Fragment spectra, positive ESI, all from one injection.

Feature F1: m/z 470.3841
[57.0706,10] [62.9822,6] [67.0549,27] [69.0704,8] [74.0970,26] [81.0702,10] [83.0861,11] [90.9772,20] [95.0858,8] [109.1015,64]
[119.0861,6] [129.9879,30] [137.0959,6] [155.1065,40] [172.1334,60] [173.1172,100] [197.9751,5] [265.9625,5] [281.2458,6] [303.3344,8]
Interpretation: Composition C27H52NO5+; not identified further. It comes off at 10.6 min.
Assigned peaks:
- m/z 57.0706 C4H9+
- m/z 67.0549 C5H7+
- m/z 69.0704 C5H9+
- m/z 81.0702 C6H9+
- m/z 83.0861 C6H11+
- m/z 95.0858 C7H11+
- m/z 109.1015 C8H13+
- m/z 119.0861 C9H11+
- m/z 137.0959 C9H13O+
- m/z 155.1065 C9H15O2+
- m/z 172.1334 C9H18NO2+
- m/z 173.1172 C9H17O3+

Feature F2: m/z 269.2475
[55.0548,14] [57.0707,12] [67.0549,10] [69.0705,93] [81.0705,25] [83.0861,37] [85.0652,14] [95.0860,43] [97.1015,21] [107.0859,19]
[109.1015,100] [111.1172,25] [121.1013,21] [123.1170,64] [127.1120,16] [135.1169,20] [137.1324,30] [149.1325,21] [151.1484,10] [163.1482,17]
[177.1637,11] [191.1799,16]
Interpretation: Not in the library, but it fragments like FA 16:1 offset by +14.0157 = +CH2. So [M+H]+ of C17H32O2. Suggests one more CH2 (methylated form or homolog). The formula is firmer than the structure. It comes off at 10.2 min.
Assigned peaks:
- m/z 55.0548 C4H7+
- m/z 57.0707 C4H9+
- m/z 67.0549 C5H7+
- m/z 69.0705 C5H9+
- m/z 81.0705 C6H9+
- m/z 83.0861 C6H11+
- m/z 85.0652 C5H9O+
- m/z 95.0860 C7H11+
- m/z 97.1015 C7H13+
- m/z 107.0859 C8H11+
- m/z 109.1015 C8H13+
- m/z 111.1172 C8H15+
- m/z 121.1013 C9H13+
- m/z 123.1170 C9H15+
- m/z 127.1120 C8H15O+
- m/z 135.1169 C10H15+
- m/z 137.1324 C10H17+
- m/z 151.1484 C11H19+
- m/z 191.1799 C14H23+ (loss of C3H10O2)

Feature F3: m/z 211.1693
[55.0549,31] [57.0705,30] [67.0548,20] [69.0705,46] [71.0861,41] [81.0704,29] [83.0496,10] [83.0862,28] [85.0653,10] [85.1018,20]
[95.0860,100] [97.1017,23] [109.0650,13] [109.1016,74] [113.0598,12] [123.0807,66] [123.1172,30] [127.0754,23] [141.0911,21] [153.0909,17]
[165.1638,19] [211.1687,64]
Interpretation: C13H23O2+; most likely C13H22O2 as [M+H]+. No structure assigned. It comes off at 9.7 min.
Assigned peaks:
- m/z 55.0549 C4H7+
- m/z 57.0705 C4H9+
- m/z 67.0548 C5H7+
- m/z 69.0705 C5H9+
- m/z 71.0861 C5H11+
- m/z 81.0704 C6H9+
- m/z 83.0496 C5H7O+
- m/z 83.0862 C6H11+
- m/z 85.0653 C5H9O+
- m/z 85.1018 C6H13+
- m/z 95.0860 C7H11+
- m/z 97.1017 C7H13+
- m/z 109.0650 C7H9O+
- m/z 109.1016 C8H13+
- m/z 113.0598 C6H9O2+ (loss of C7H14)
- m/z 123.0807 C8H11O+ (loss of C5H12O)
- m/z 123.1172 C9H15+ (loss of C4H8O2)
- m/z 127.0754 C7H11O2+ (loss of C6H12)
- m/z 141.0911 C8H13O2+ (loss of C5H10)
- m/z 153.0909 C9H13O2+ (loss of C4H10)
- m/z 165.1638 C12H21+ (loss of CH2O2)
- m/z 211.1687 C13H23O2+ precursor

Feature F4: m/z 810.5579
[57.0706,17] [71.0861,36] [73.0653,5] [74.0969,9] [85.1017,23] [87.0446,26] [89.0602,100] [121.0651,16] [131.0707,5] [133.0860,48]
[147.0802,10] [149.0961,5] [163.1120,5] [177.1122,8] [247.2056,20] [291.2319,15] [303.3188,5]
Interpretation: C41H80NO14+; most likely C41H76O14 as [M+NH4]+. No structure assigned. Likely class: Phenol ethers. It comes off at 10.2 min.
Possible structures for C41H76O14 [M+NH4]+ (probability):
- CCCCCCCCCc1ccc(OCCOCCOCCOCCOCCOCCOCCOCCOCCOCCOCCOCCOCCO)cc1 (46%)
- CCCCCCC(C)(C)c1ccc(OCCOCCOCCOCCOCCOCCOCCOCCOCCOCCOCCOCCOCCO)cc1 (7%)
- CCC(C)CCC(CC)c1ccc(OCCOCCOCCOCCOCCOCCOCCOCCOCCOCCOCCOCCOCCO)cc1 (5%)
- CCCCCC(C)(CC)c1ccc(OCCOCCOCCOCCOCCOCCOCCOCCOCCOCCOCCOCCOCCO)cc1 (4%)
- something else (38%)
Assigned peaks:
- m/z 57.0706 C4H9+
- m/z 71.0861 C5H11+
- m/z 73.0653 C4H9O+
- m/z 85.1017 C6H13+
- m/z 87.0446 C4H7O2+
- m/z 89.0602 C4H9O2+
- m/z 121.0651 C8H9O+
- m/z 131.0707 C6H11O3+
- m/z 133.0860 C6H13O3+
- m/z 147.0802 C10H11O+
- m/z 149.0961 C10H13O+
- m/z 163.1120 C11H15O+
- m/z 177.1122 C8H17O4+
- m/z 247.2056 C17H27O+
- m/z 291.2319 C19H31O2+

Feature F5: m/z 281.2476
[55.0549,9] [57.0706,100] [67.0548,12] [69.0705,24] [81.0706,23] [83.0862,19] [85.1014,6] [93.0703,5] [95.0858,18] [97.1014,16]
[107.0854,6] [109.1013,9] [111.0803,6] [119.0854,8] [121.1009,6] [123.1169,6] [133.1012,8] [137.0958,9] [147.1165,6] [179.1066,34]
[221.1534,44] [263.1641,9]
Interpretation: Composition C18H33O2+; not identified further. Likely class: Fatty Acyls. It comes off at 9.6 min.
Assigned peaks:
- m/z 55.0549 C4H7+
- m/z 57.0706 C4H9+
- m/z 67.0548 C5H7+
- m/z 69.0705 C5H9+
- m/z 81.0706 C6H9+
- m/z 83.0862 C6H11+
- m/z 85.1014 C6H13+
- m/z 93.0703 C7H9+
- m/z 95.0858 C7H11+
- m/z 97.1014 C7H13+
- m/z 107.0854 C8H11+
- m/z 109.1013 C8H13+
- m/z 111.0803 C7H11O+
- m/z 119.0854 C9H11+
- m/z 121.1009 C9H13+
- m/z 123.1169 C9H15+
- m/z 133.1012 C10H13+
- m/z 137.0958 C9H13O+
- m/z 147.1165 C11H15+

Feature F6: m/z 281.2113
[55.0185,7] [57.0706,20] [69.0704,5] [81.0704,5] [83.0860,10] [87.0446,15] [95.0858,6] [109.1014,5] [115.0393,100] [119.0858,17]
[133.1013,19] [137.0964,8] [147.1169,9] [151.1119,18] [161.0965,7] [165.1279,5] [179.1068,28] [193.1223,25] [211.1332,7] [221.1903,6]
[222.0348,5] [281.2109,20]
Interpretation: Composition C17H29O3+; not identified further. It comes off at 9.5 min.
Assigned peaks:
- m/z 55.0185 C3H3O+
- m/z 57.0706 C4H9+
- m/z 69.0704 C5H9+
- m/z 81.0704 C6H9+
- m/z 83.0860 C6H11+
- m/z 87.0446 C4H7O2+
- m/z 95.0858 C7H11+
- m/z 109.1014 C8H13+
- m/z 115.0393 C5H7O3+
- m/z 119.0858 C9H11+
- m/z 133.1013 C10H13+
- m/z 137.0964 C9H13O+
- m/z 147.1169 C11H15+
- m/z 151.1119 C10H15O+
- m/z 165.1279 C11H17O+
- m/z 179.1068 C11H15O2+
- m/z 193.1223 C12H17O2+ (loss of C5H12O)
- m/z 211.1332 C12H19O3+ (loss of C5H10)
- m/z 221.1903 C15H25O+ (loss of C2H4O2)
- m/z 281.2109 C17H29O3+ precursor

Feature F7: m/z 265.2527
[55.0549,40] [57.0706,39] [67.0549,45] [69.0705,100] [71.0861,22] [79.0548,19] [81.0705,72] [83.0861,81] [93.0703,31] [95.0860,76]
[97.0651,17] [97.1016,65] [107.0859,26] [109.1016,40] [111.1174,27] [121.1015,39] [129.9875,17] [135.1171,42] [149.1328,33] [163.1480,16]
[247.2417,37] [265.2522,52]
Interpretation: FA 18:1, C18H34O2, [M+H-H2O]+ (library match). Belongs to fatty acid. It comes off at 10.3 min.
Assigned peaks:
- m/z 55.0549 C4H7+
- m/z 57.0706 C4H9+
- m/z 67.0549 C5H7+
- m/z 69.0705 C5H9+
- m/z 71.0861 C5H11+
- m/z 79.0548 C6H7+
- m/z 81.0705 C6H9+
- m/z 83.0861 C6H11+
- m/z 93.0703 C7H9+
- m/z 95.0860 C7H11+
- m/z 97.0651 C6H9O+
- m/z 97.1016 C7H13+
- m/z 107.0859 C8H11+
- m/z 109.1016 C8H13+
- m/z 111.1174 C8H15+
- m/z 121.1015 C9H13+
- m/z 135.1171 C10H15+
- m/z 149.1328 C11H17+
- m/z 163.1480 C12H19+
- m/z 265.2522 C18H33O+ precursor

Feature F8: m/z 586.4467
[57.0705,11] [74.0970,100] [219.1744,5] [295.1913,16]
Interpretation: Level 4: C36H60NO5+. It comes off at 10.6 min.
Assigned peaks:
- m/z 57.0705 C4H9+
- m/z 219.1744 C15H23O+
- m/z 295.1913 C17H27O4+

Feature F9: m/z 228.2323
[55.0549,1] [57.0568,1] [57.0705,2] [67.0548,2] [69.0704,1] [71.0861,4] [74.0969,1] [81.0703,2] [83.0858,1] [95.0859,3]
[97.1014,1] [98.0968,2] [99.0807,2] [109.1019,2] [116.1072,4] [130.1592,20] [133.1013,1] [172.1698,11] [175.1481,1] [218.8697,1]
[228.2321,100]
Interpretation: C14H30NO+; most likely C14H29NO as [M+H]+. No structure assigned. Likely class: Fatty Acyls. It comes off at 10.2 min.
Assigned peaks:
- m/z 55.0549 C4H7+
- m/z 57.0705 C4H9+
- m/z 67.0548 C5H7+
- m/z 69.0704 C5H9+
- m/z 71.0861 C5H11+
- m/z 74.0969 C4H12N+
- m/z 81.0703 C6H9+
- m/z 83.0858 C6H11+
- m/z 95.0859 C7H11+
- m/z 97.1014 C7H13+
- m/z 98.0968 C6H12N+
- m/z 99.0807 C6H11O+
- m/z 109.1019 C8H13+
- m/z 116.1072 C6H14NO+
- m/z 130.1592 C8H20N+ (loss of C6H10O)
- m/z 172.1698 C10H22NO+ (loss of C4H8)
- m/z 228.2321 C14H30NO+ precursor

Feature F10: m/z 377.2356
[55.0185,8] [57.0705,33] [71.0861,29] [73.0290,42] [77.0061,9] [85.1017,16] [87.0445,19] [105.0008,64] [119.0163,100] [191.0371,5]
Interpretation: C19H37O5S+; most likely C19H36O5S as [M+H]+. No structure assigned. Likely class: Carboxylic acids and derivatives. It comes off at 10.5 min.
Assigned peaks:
- m/z 55.0185 C3H3O+
- m/z 57.0705 C4H9+
- m/z 71.0861 C5H11+
- m/z 73.0290 C3H5O2+
- m/z 77.0061 C2H5OS+
- m/z 85.1017 C6H13+
- m/z 87.0445 C4H7O2+
- m/z 105.0008 C3H5O2S+
- m/z 119.0163 C4H7O2S+
- m/z 191.0371 C7H11O4S+

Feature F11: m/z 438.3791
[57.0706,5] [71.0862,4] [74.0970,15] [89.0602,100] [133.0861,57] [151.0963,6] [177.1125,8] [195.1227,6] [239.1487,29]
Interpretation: C23H52NO6+; most likely C23H48O6 as [M+NH4]+. No structure assigned. Likely class: Organooxygen compounds. It comes off at 10.7 min.
Possible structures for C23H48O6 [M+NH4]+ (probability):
- 2-[2-[2-[2-(2-tridecoxyethoxy)ethoxy]ethoxy]ethoxy]ethanol, CCCCCCCCCCCCCOCCOCCOCCOCCOCCO (19%)
- CCCCCCCCCCCC(C)OCCOCCOCCOCCOCCO (in silico) (13%)
- something else (68%)
Assigned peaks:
- m/z 57.0706 C4H9+
- m/z 71.0862 C5H11+
- m/z 151.0963 C6H15O4+
- m/z 195.1227 C8H19O5+
- m/z 239.1487 C10H23O6+

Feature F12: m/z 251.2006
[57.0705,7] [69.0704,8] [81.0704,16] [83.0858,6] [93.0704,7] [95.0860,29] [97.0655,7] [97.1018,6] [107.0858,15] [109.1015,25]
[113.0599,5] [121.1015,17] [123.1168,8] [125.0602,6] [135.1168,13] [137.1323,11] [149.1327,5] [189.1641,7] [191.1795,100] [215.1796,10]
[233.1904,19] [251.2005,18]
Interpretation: C16H27O2+; most likely C16H26O2 as [M+H]+. No structure assigned. It comes off at 10.2 min.
Possible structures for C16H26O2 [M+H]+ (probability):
- Sclareolide, CC1(C)CCCC2(C)C1CCC1(C)OC(=O)CC12 (23%)
- something else (77%)
Assigned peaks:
- m/z 57.0705 C4H9+
- m/z 69.0704 C5H9+
- m/z 81.0704 C6H9+
- m/z 83.0858 C6H11+
- m/z 93.0704 C7H9+
- m/z 95.0860 C7H11+
- m/z 97.0655 C6H9O+
- m/z 97.1018 C7H13+
- m/z 107.0858 C8H11+
- m/z 109.1015 C8H13+
- m/z 113.0599 C6H9O2+
- m/z 121.1015 C9H13+
- m/z 123.1168 C9H15+
- m/z 125.0602 C7H9O2+
- m/z 135.1168 C10H15+
- m/z 137.1323 C10H17+
- m/z 149.1327 C11H17+
- m/z 189.1641 C14H21+ (loss of C2H6O2)
- m/z 191.1795 C14H23+ (loss of C2H4O2)
- m/z 215.1796 C16H23+ (loss of 2 H2O)
- m/z 233.1904 C16H25O+ (loss of H2O)
- m/z 251.2005 C16H27O2+ precursor

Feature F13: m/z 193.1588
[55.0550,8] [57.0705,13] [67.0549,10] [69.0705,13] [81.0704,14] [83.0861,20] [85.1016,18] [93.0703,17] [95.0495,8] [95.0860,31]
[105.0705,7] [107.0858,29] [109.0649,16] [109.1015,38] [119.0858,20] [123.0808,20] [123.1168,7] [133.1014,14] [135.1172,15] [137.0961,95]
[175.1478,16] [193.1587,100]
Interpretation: Level 3: related to the [M+H-H2O]+ ion of 2,4,7,9-Tetramethyl-5-decyne-4,7-diol, CC(C)CC(C)(O)C#CC(C)(O)CC(C)C, with -CH4 (-16.0313 Da). That gives C13H21O+. Treat the relationship as a lead only. It comes off at 9.8 min.
Assigned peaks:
- m/z 55.0550 C4H7+
- m/z 57.0705 C4H9+
- m/z 67.0549 C5H7+
- m/z 69.0705 C5H9+
- m/z 81.0704 C6H9+
- m/z 83.0861 C6H11+
- m/z 85.1016 C6H13+
- m/z 93.0703 C7H9+
- m/z 95.0495 C6H7O+ (loss of C7H14)
- m/z 95.0860 C7H11+ (loss of C6H10O)
- m/z 105.0705 C8H9+ (loss of C5H12O)
- m/z 107.0858 C8H11+ (loss of C5H10O)
- m/z 109.0649 C7H9O+ (loss of C6H12)
- m/z 109.1015 C8H13+ (loss of C5H8O)
- m/z 119.0858 C9H11+ (loss of C4H10O)
- m/z 123.0808 C8H11O+ (loss of C5H10)
- m/z 123.1168 C9H15+ (loss of C4H6O)
- m/z 133.1014 C10H13+ (loss of C3H8O)
- m/z 135.1172 C10H15+ (loss of C3H6O)
- m/z 137.0961 C9H13O+ (loss of C4H8)
- m/z 175.1478 C13H19+ (loss of H2O)
- m/z 193.1587 C13H21O+ precursor

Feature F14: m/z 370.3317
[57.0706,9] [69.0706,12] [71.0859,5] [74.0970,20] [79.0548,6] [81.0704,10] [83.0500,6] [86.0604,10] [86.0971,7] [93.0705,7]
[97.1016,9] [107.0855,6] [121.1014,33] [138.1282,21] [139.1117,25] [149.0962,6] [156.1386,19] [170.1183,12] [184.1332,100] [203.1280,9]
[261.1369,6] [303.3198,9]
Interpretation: C22H44NO3+; most likely C22H43NO3 as [M+H]+. No structure assigned. Likely class: Fatty Acyls. It comes off at 11.0 min.
Possible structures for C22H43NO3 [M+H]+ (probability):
- 10-(dodecylamino)-10-oxodecanoic acid, CCCCCCCCCCCCNC(=O)CCCCCCCCC(=O)O (18%)
- CCCCCCCCCCCCOC(=O)CCCCCCCCC(N)=O (in silico) (8%)
- something else (74%)
Assigned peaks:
- m/z 57.0706 C4H9+
- m/z 69.0706 C5H9+
- m/z 71.0859 C5H11+
- m/z 74.0970 C4H12N+
- m/z 79.0548 C6H7+
- m/z 81.0704 C6H9+
- m/z 83.0500 C5H7O+
- m/z 86.0604 C4H8NO+
- m/z 86.0971 C5H12N+
- m/z 93.0705 C7H9+
- m/z 97.1016 C7H13+
- m/z 107.0855 C8H11+
- m/z 121.1014 C9H13+
- m/z 138.1282 C9H16N+
- m/z 139.1117 C9H15O+
- m/z 149.0962 C10H13O+
- m/z 156.1386 C9H18NO+
- m/z 170.1183 C9H16NO2+
- m/z 184.1332 C10H18NO2+

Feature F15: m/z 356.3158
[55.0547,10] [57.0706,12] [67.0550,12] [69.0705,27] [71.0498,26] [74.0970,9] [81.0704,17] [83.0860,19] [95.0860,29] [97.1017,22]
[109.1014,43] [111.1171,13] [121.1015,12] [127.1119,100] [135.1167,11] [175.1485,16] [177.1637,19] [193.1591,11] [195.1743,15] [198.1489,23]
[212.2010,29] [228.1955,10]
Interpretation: Composition C21H42NO3+; not identified further. It comes off at 10.7 min.
Assigned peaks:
- m/z 55.0547 C4H7+
- m/z 57.0706 C4H9+
- m/z 67.0550 C5H7+
- m/z 69.0705 C5H9+
- m/z 71.0498 C4H7O+
- m/z 81.0704 C6H9+
- m/z 83.0860 C6H11+
- m/z 95.0860 C7H11+
- m/z 97.1017 C7H13+
- m/z 109.1014 C8H13+
- m/z 111.1171 C8H15+
- m/z 121.1015 C9H13+
- m/z 127.1119 C8H15O+
- m/z 135.1167 C10H15+
- m/z 175.1485 C13H19+
- m/z 177.1637 C13H21+
- m/z 193.1591 C13H21O+
- m/z 195.1743 C13H23O+
- m/z 198.1489 C11H20NO2+
- m/z 212.2010 C13H26NO+

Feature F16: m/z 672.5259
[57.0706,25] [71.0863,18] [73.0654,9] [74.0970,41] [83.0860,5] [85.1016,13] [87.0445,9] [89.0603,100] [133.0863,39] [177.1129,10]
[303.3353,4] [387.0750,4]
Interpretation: Composition C34H74NO11+; not identified further. Likely class: Organooxygen compounds. It comes off at 10.9 min.
Assigned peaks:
- m/z 57.0706 C4H9+
- m/z 71.0863 C5H11+
- m/z 73.0654 C4H9O+
- m/z 83.0860 C6H11+
- m/z 85.1016 C6H13+
- m/z 87.0445 C4H7O2+
- m/z 89.0603 C4H9O2+
- m/z 133.0863 C6H13O3+
- m/z 177.1129 C8H17O4+

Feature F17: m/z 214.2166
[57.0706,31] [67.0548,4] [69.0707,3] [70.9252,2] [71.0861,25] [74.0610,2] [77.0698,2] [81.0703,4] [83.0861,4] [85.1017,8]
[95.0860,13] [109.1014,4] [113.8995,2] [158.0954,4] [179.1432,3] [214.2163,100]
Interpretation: Composition C13H28NO+; not identified further. It comes off at 10.2 min.
Assigned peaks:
- m/z 57.0706 C4H9+
- m/z 67.0548 C5H7+
- m/z 69.0707 C5H9+
- m/z 71.0861 C5H11+
- m/z 74.0610 C3H8NO+
- m/z 81.0703 C6H9+
- m/z 83.0861 C6H11+
- m/z 85.1017 C6H13+
- m/z 95.0860 C7H11+
- m/z 109.1014 C8H13+
- m/z 214.2163 C13H28NO+ precursor

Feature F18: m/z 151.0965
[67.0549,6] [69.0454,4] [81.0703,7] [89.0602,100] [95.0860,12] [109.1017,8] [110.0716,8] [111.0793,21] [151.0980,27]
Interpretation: Composition C6H15O4+; not identified further. Likely class: Organooxygen compounds. Possibly formed in the source. It comes off at 10.7 min.
Assigned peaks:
- m/z 67.0549 C5H7+ (loss of CH8O4)
- m/z 89.0602 C4H9O2+ (loss of C2H6O2)
- m/z 151.0980 C6H15O4+ precursor

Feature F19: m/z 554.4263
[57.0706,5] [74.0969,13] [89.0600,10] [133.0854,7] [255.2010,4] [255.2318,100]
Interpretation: C28H60NO9+; most likely C28H56O9 as [M+NH4]+. No structure assigned. It comes off at 10.7 min.
Possible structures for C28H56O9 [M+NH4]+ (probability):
- CCCCCCCCCCCCCC(=O)OCCOCCOCCOCCOCCOCCOCCO (50%)
- something else (50%)
Assigned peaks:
- m/z 57.0706 C4H9+
- m/z 89.0600 C4H9O2+
- m/z 133.0854 C6H13O3+
- m/z 255.2318 C16H31O2+

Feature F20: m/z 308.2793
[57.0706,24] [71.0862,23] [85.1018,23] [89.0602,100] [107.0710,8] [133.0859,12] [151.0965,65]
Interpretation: C16H38NO4+; most likely C16H34O4 as [M+NH4]+. No structure assigned. Likely class: Organooxygen compounds. It comes off at 9.9 min.
Possible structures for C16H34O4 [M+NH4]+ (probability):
- 2-[2-(2-decoxyethoxy)ethoxy]ethanol, CCCCCCCCCCOCCOCCOCCO (49%)
- 2-[2-[2-(8-methylnonoxy)ethoxy]ethoxy]ethanol, CC(C)CCCCCCCOCCOCCOCCO (14%)
- 2-[2-[2-(3-methylnonoxy)ethoxy]ethoxy]ethanol, CCCCCCC(C)CCOCCOCCOCCO (6%)
- 2-[2-[2-(7-methylnonoxy)ethoxy]ethoxy]ethanol, CCC(C)CCCCCCOCCOCCOCCO (4%)
- something else (27%)
Assigned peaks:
- m/z 57.0706 C4H9+
- m/z 71.0862 C5H11+
- m/z 85.1018 C6H13+
- m/z 107.0710 C4H11O3+
- m/z 151.0965 C6H15O4+

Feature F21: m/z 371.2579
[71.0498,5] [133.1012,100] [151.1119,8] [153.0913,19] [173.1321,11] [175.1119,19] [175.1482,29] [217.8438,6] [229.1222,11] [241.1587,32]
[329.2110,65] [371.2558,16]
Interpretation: Composition C24H35O3+; not identified further. It comes off at 10.5 min.
Assigned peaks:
- m/z 71.0498 C4H7O+
- m/z 133.1012 C10H13+
- m/z 151.1119 C10H15O+
- m/z 153.0913 C9H13O2+
- m/z 173.1321 C13H17+
- m/z 175.1119 C12H15O+
- m/z 175.1482 C13H19+
- m/z 229.1222 C15H17O2+
- m/z 241.1587 C17H21O+
- m/z 329.2110 C21H29O3+ (loss of C3H6)
- m/z 371.2558 C24H35O3+ precursor

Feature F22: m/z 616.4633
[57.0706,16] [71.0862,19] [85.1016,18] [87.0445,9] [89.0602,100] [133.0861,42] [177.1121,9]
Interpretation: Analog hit: Polidocanol | CCCCCCCCCCCCOCCOCCOCCOCCOCCOCCOCCOCCOCCO | [M+NH4]+ | delta +15.9949 | +O. Likely C30H62O11, observed as [M+NH4]+. Suggests an extra oxygen (hydroxylated or oxidized form). The scaffold is a hypothesis. It comes off at 9.8 min.
Assigned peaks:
- m/z 57.0706 C4H9+
- m/z 71.0862 C5H11+
- m/z 85.1016 C6H13+
- m/z 87.0445 C4H7O2+
- m/z 89.0602 C4H9O2+
- m/z 133.0861 C6H13O3+
- m/z 177.1121 C8H17O4+

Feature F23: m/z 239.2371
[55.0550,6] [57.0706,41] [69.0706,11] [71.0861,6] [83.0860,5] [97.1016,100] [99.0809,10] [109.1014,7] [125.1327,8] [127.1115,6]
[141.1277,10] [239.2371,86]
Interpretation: Composition C16H31O+; not identified further. It comes off at 10.9 min.
Assigned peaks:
- m/z 55.0550 C4H7+
- m/z 57.0706 C4H9+
- m/z 69.0706 C5H9+
- m/z 71.0861 C5H11+
- m/z 83.0860 C6H11+
- m/z 97.1016 C7H13+
- m/z 99.0809 C6H11O+
- m/z 109.1014 C8H13+
- m/z 125.1327 C9H17+
- m/z 127.1115 C8H15O+
- m/z 141.1277 C9H17O+ (loss of C7H14)
- m/z 239.2371 C16H31O+ precursor

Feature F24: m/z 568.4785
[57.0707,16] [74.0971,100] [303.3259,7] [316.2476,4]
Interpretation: Unknown. It comes off at 10.5 min.

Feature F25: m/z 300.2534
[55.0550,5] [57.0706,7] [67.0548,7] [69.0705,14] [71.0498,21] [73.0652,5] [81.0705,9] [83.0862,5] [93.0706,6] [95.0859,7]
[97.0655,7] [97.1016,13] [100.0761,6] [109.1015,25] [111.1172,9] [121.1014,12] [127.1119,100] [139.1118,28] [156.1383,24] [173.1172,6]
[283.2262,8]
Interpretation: Composition C17H34NO3+; not identified further. It comes off at 9.6 min.
Assigned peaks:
- m/z 55.0550 C4H7+
- m/z 57.0706 C4H9+
- m/z 67.0548 C5H7+
- m/z 69.0705 C5H9+
- m/z 71.0498 C4H7O+
- m/z 73.0652 C4H9O+
- m/z 81.0705 C6H9+
- m/z 83.0862 C6H11+
- m/z 93.0706 C7H9+
- m/z 95.0859 C7H11+
- m/z 97.0655 C6H9O+
- m/z 97.1016 C7H13+
- m/z 109.1015 C8H13+
- m/z 111.1172 C8H15+
- m/z 121.1014 C9H13+
- m/z 127.1119 C8H15O+
- m/z 139.1118 C9H15O+
- m/z 156.1383 C9H18NO+
- m/z 173.1172 C9H17O3+

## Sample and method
Acquired on: Q Exactive HF
Run type: blank
Data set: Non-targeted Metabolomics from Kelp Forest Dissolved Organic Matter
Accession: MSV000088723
